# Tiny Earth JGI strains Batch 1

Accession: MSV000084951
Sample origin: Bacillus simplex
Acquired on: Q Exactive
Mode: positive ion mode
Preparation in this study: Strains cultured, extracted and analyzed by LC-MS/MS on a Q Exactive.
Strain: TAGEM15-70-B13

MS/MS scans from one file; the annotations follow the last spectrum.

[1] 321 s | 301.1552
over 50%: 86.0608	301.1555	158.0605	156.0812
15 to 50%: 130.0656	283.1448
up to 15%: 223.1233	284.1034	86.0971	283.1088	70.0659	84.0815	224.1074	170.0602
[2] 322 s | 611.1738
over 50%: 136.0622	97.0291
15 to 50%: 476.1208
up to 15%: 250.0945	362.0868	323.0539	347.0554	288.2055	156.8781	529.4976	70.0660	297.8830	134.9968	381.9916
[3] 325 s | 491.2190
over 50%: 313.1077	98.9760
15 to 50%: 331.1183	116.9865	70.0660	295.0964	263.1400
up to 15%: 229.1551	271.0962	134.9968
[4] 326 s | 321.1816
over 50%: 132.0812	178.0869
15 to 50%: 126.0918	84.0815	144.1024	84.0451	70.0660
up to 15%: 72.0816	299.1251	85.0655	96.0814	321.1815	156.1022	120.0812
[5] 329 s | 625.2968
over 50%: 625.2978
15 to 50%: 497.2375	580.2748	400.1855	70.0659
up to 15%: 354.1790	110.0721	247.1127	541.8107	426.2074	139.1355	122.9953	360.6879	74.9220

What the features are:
1 (301.1552): Likely formula C17H20N2O3 ([M+H]+, ion C17H21N2O3+).
Peak assignments: m/z 70.0659 C4H8N+; m/z 84.0815 C5H10N+; m/z 86.0608 C4H8NO+; m/z 86.0971 C5H12N+; m/z 130.0656 C9H8N+; m/z 156.0812 C11H10N+; m/z 158.0605 C10H8NO+; m/z 170.0602 C11H8NO+; m/z 223.1233 C15H15N2+ (C2H6O3 lost); m/z 224.1074 C15H14NO+ (C2H7NO2 lost); m/z 283.1448 C17H19N2O2+ (H2O lost); m/z 301.1555 C17H21N2O3+ (precursor)
2 (611.1738): Likely formula C21H27N10O10P ([M+H]+, ion C21H28N10O10P+).
Peak assignments: m/z 70.0660 C4H8N+; m/z 97.0291 C5H5O2+; m/z 134.9968 C2H4N2O3P+; m/z 136.0622 C5H6N5+; m/z 250.0945 C10H12N5O3+
3 (491.2190): Unassigned.
4 (321.1816): The ion is C17H25N2O4+. Likely class: Carboxylic acids and derivatives.
Peak assignments: m/z 70.0660 C4H8N+; m/z 72.0816 C4H10N+; m/z 84.0451 C4H6NO+; m/z 84.0815 C5H10N+; m/z 85.0655 C5H9O+; m/z 96.0814 C6H10N+; m/z 120.0812 C8H10N+; m/z 126.0918 C7H12NO+; m/z 132.0812 C9H10N+; m/z 144.1024 C7H14NO2+; m/z 156.1022 C8H14NO2+; m/z 178.0869 C10H12NO2+; m/z 321.1815 C17H25N2O4+ (precursor)
5 (625.2968): Likely formula C29H42N6O8 ([M+Na]+, ion C29H42N6NaO8+).
Peak assignments: m/z 70.0659 C4H8N+; m/z 110.0721 C5H8N3+; m/z 400.1855 C19H27N3NaO5+; m/z 580.2748 C28H39N5NaO7+ (CH3NO lost); m/z 625.2978 C29H42N6NaO8+ (precursor)
